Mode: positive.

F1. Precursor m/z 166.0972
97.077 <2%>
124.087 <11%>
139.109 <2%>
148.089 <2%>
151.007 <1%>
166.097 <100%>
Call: C8H12N3O+; most likely C8H11N3O as [M+H]+. No structure assigned. Eluted at 546 s.
Assigned peaks: 166.097: C8H12N3O+ precursor; 124.087: C6H10N3+ (loss of C2H2O); 97.077: C5H9N2+ (loss of C3H3NO)
Candidates for C8H11N3O [M+H]+, with the chance of each: 10% CC(=O)Nc1ccc(C)c(N)n1 (in silico); 4% CC(=O)Nc1cc(C)cc(N)n1 (in silico); 4% CC(=O)Nc1nc(N)ccc1C (in silico); 82% something else

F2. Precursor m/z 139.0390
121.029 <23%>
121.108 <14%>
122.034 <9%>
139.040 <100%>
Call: C7H7O3+; most likely C7H6O3 as [M+H]+. No structure assigned. Eluted at 186 s.
Assigned peaks: 139.040: C7H7O3+ precursor; 121.029: C7H5O2+ (loss of H2O)
Candidates for C7H6O3 [M+H]+, with the chance of each: 43% Salicylic acid, O=C(O)c1ccccc1O; 3% (5,6-dihydroxycyclohexa-2,4-dien-1-ylidene)methanone, O=C=C1C=CC=C(O)C1O; 3% O=C(O)C1=C(O)CC=C=C1; 3% 3-(furan-2-yl)prop-2-enoic acid, O=C(O)C=Cc1ccco1; 48% something else

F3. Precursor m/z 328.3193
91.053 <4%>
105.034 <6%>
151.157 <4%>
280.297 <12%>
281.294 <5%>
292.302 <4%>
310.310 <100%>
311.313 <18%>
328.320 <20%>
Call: Ion formula C20H42NO2+; adduct and structure open. Eluted at 359 s.
Assigned peaks: 328.320: C20H42NO2+ precursor; 310.310: C20H40NO+ (loss of H2O); 91.053: C7H7+
Candidates for C20H41NO2 [M+H]+, with the chance of each: 14% N,N-Dimethylsphingosine, CCCCCCCCCCCCCC=CC(O)C(CO)N(C)C; 4% 2-(methylamino)nonadec-4-ene-1,3-diol, CCCCCCCCCCCCCCC=CC(O)C(CO)NC; 82% something else

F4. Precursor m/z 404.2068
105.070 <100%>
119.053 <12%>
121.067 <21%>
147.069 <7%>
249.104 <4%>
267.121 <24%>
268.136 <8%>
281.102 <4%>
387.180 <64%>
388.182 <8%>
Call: C22H30NO6+; most likely C22H26O6 as [M+NH4]+. No structure assigned. Eluted at 289 s.
Assigned peaks: 387.180: C22H27O6+ (loss of NH3); 281.102: C14H17O6+; 267.121: C14H19O5+; 105.070: C8H9+
Candidates for C22H26O6 [M+NH4]+, with the chance of each: 47% Cc1ccc(C2OC3COC(c4ccc(C)cc4)OC3C(C(O)CO)O2)cc1; 6% Cc1cccc(C2OC3COC(c4cccc(C)c4)OC3C(C(O)CO)O2)c1; 5% Cc1ccccc1C1OC2COC(c3ccccc3C)OC2C(C(O)CO)O1; 4% Cc1ccc(C2OCC(C3OC(c4ccc(C)cc4)OC3C(O)CO)O2)cc1; 38% something else

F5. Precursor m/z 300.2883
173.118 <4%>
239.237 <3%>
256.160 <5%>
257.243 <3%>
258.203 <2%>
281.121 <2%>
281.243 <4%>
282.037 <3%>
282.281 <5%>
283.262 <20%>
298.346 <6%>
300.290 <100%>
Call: C18H38NO2+; most likely C18H37NO2 as [M+H]+. No structure assigned. Eluted at 405 s.
Assigned peaks: 300.290: C18H38NO2+ precursor; 283.262: C18H35O2+ (loss of NH3); 282.281: C18H36NO+ (loss of H2O); 239.237: C16H31O+ (loss of C2H7NO)
Candidates for C18H37NO2 [M+H]+, with the chance of each: 23% Palmitoylethanolamide, CCCCCCCCCCCCCCCC(=O)NCCO; 77% something else

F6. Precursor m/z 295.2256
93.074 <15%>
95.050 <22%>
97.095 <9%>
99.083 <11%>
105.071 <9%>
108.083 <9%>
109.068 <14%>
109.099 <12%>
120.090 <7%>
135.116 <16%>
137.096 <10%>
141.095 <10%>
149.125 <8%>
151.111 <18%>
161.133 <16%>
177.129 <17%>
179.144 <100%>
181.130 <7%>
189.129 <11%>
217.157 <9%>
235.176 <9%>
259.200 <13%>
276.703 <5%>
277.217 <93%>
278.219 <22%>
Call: C18H31O3+; most likely C18H30O3 as [M+H]+. No structure assigned. Eluted at 365 s.
Assigned peaks: 277.217: C18H29O2+ (loss of H2O); 179.144: C12H19O+; 177.129: C12H17O+; 161.133: C12H17+; 151.111: C10H15O+; 137.096: C9H13O+; 135.116: C10H15+; 105.071: C8H9+; 95.050: C6H7O+

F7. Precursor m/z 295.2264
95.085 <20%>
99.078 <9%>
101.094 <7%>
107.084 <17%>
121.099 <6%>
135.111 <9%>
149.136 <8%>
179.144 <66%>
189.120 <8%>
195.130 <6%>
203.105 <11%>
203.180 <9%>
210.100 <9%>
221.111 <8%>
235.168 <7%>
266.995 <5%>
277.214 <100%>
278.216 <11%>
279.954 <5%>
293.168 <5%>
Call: C18H31O3+; most likely C18H30O3 as [M+H]+. No structure assigned. Eluted at 363 s.
Assigned peaks: 277.214: C18H29O2+ (loss of H2O); 235.168: C15H23O2+ (loss of C3H8O); 203.180: C15H23+ (loss of C3H8O3); 179.144: C12H19O+; 95.085: C7H11+

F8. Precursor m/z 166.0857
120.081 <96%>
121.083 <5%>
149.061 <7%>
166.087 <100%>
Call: Best structure, with high confidence: Phenylalanine, NC(Cc1ccccc1)C(=O)O (C9H11NO2, [M+H]+). Likely class: Carboxylic acids and derivatives. Eluted at 49 s.
Assigned peaks: 166.087: C9H12NO2+ precursor; 120.081: C8H10N+ phenylalanine immonium
Candidates for C9H11NO2 [M+H]+, with the chance of each: 92% Phenylalanine, NC(Cc1ccccc1)C(=O)O; 8% something else

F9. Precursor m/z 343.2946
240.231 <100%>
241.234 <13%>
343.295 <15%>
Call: Ion formula C19H39N2O3+; adduct and structure open. Likely class: Carboxylic acids and derivatives. Eluted at 284 s.
Assigned peaks: 343.295: C19H39N2O3+ precursor; 240.231: C15H30NO+

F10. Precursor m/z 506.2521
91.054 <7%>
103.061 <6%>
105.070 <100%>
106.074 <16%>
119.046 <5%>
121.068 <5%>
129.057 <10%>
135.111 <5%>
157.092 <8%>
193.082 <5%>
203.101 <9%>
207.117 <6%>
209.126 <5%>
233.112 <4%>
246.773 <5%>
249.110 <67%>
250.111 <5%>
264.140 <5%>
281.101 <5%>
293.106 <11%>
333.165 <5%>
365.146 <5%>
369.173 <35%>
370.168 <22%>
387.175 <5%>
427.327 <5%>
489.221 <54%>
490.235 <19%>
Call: Ion formula C30H36NO6+; adduct and structure open. Eluted at 412 s.
Assigned peaks: 490.235: C30H34O6+•; 387.175: C29H23O+; 369.173: C25H23NO2+•; 293.106: C18H15NO3+•; 281.101: C14H17O6+; 249.110: C14H17O4+; 207.117: C16H15+; 105.070: C8H9+; 91.054: C7H7+

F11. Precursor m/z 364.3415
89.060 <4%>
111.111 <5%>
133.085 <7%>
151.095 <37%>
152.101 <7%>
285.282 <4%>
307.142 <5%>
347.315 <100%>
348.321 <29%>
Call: C20H46NO4+; most likely C20H42O4 as [M+NH4]+. No structure assigned. Likely class: Organooxygen compounds. Eluted at 437 s.
Assigned peaks: 347.315: C20H43O4+ (loss of NH3); 151.095: C6H15O4+
Candidates for C20H42O4 [M+NH4]+, with the chance of each: 47% 2-[2-(2-tetradecoxyethoxy)ethoxy]ethanol, CCCCCCCCCCCCCCOCCOCCOCCO; 53% something else

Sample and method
Sample origin: Homo sapiens
Instrument: maXis
Preparation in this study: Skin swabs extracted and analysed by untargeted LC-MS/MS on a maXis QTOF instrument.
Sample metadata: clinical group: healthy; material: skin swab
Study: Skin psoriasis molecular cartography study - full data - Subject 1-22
